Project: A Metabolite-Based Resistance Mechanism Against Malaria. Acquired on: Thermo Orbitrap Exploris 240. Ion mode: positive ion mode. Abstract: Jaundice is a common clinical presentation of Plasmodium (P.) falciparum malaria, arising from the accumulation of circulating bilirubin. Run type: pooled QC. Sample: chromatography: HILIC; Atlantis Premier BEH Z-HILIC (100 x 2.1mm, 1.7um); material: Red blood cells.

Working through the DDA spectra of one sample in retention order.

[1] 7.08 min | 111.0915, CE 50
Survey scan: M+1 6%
41.0384 / 6; 42.0338 / 10 (C2H4N+ loss of C4H7N); 43.0541 / 9 (C3H7+ loss of C3H4N2); 70.0651 / 216 (C4H8N+ loss of C2H3N); 111.0916 / 999 (precursor)
The ion is C6H11N2+.

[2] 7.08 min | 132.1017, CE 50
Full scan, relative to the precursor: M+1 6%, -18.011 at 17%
44.0494 / 93 (C2H6N+ loss of C4H8O2); 69.0698 / 105 (C5H9+ loss of CH5NO2); 86.0963 / 999 (C5H12N+ loss of CH2O2); 132.1020 / 47 (precursor)
The ion is C6H14NO2+. Likely class: Carboxylic acids and derivatives. Possibly formed in the source.

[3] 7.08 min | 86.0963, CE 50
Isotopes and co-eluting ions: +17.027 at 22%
44.0495 / 320 (C2H6N+ loss of C3H6); 69.0698 / 233 (C5H9+ loss of NH3); 86.0965 / 999 (precursor)
The ion is C5H12N+. Possibly formed in the source.

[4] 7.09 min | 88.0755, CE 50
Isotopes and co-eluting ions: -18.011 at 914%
43.0179 / 311 (C2H3O+ loss of C2H7N); 62.9436 / 91; 70.0651 / 737 (C4H8N+ loss of H2O); 88.0755 / 999 (precursor)
The ion is C4H10NO+. Possibly formed in the source.

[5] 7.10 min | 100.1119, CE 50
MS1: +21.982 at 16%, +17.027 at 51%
55.0543 / 237 (C4H7+ loss of C2H7N); 83.0854 / 139 (C6H11+ loss of NH3); 100.1122 / 999 (precursor)
The ion is C6H14N+.

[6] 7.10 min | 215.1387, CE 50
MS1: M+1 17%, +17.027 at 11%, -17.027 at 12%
59.0556 / 197; 62.9082 / 207; 72.0813 / 320 (C4H10N+); 103.9548 / 227; 169.1333 / 323 (C9H17N2O+ loss of CH2O2); 215.1384 / 999 (precursor)
The ion is C10H19N2O3+. Likely class: Carboxylic acids and derivatives.

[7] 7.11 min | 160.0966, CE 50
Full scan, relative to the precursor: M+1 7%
58.0651 / 67 (C3H8N+); 88.0756 / 224 (C4H10NO+ loss of C3H4O2); 160.0968 / 999 (precursor)
The ion is C7H14NO3+.

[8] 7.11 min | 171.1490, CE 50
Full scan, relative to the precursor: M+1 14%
46.0652 / 999 (C2H8N+); 55.0542 / 496 (C4H7+); 72.0443 / 658 (C3H6NO+ loss of C6H13N); 80.0570 / 265; 88.0834 / 279; 89.0709 / 726 (C3H9N2O+ loss of C6H10); 100.1119 / 273 (C6H14N+ loss of C3H5NO); 171.1498 / 591 (precursor)
Ion C9H19N2O+, likely [M+H]+ of C9H18N2O; structure open. Likely class: Organic carbonic acids and derivatives.
Structure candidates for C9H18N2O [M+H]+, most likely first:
  3-Cyclohexyl-1,1-dimethylurea, CN(C)C(=O)NC1CCCCC1, p=0.30
  other, p=0.70

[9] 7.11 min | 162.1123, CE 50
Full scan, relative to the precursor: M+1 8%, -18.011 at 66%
59.0729 / 128; 61.0286 / 122 (C2H5O2+); 102.0912 / 103 (C5H12NO+ loss of C2H4O2); 162.1124 / 999 (precursor)
The ion is C7H16NO3+.

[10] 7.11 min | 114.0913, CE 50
43.0178 / 61 (C2H3O+ loss of C4H9N); 44.0494 / 999 (C2H6N+ loss of C4H6O); 72.0809 / 166 (C4H10N+ loss of C2H2O); 86.0603 / 73 (C4H8NO+ loss of C2H4); 86.0714 / 62; 114.0917 / 193 (precursor)
The ion is C6H12NO+.

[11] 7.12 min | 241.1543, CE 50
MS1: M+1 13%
58.0651 / 221 (C3H8N+); 70.0651 / 31 (C4H8N+); 72.0808 / 5; 84.0807 / 94 (C5H10N+); 98.0966 / 14 (C6H12N+); 114.0550 / 5; 128.1070 / 37 (C7H14NO+); 144.1021 / 12 (C7H14NO2+ loss of C5H7NO); 168.1023 / 13 (C9H14NO2+ loss of C3H7NO); 196.0966 / 56 (C10H14NO3+ loss of C2H7N); 241.1546 / 999 (precursor)
The ion is C12H21N2O3+. Likely class: Carboxylic acids and derivatives.
Structure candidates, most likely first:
  N,N-dimethyl-prolyl-proline, C[N+]1(C)CCCC1C(=O)N1CCCC1C(=O)O as [M]+, p=0.30
  CN(C)CCC=CC(=O)N1CCCC1C(=O)O as [M+H]+ (in silico), p=0.03
  other, p=0.67

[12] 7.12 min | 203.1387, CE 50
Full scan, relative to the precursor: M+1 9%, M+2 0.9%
58.0653 / 80 (C3H8N+); 72.0445 / 87 (C3H6NO+); 84.0806 / 99 (C5H10N+); 98.0604 / 28; 100.0756 / 999 (C5H10NO+); 112.1121 / 236 (C7H14N+ loss of C2H5NO3); 126.0916 / 86 (C7H12NO+ loss of C2H7NO2); 129.1385 / 106 (C7H17N2+ loss of C2H2O3); 203.1388 / 123 (precursor)
The ion is C9H19N2O3+. Likely class: Carboxylic acids and derivatives.
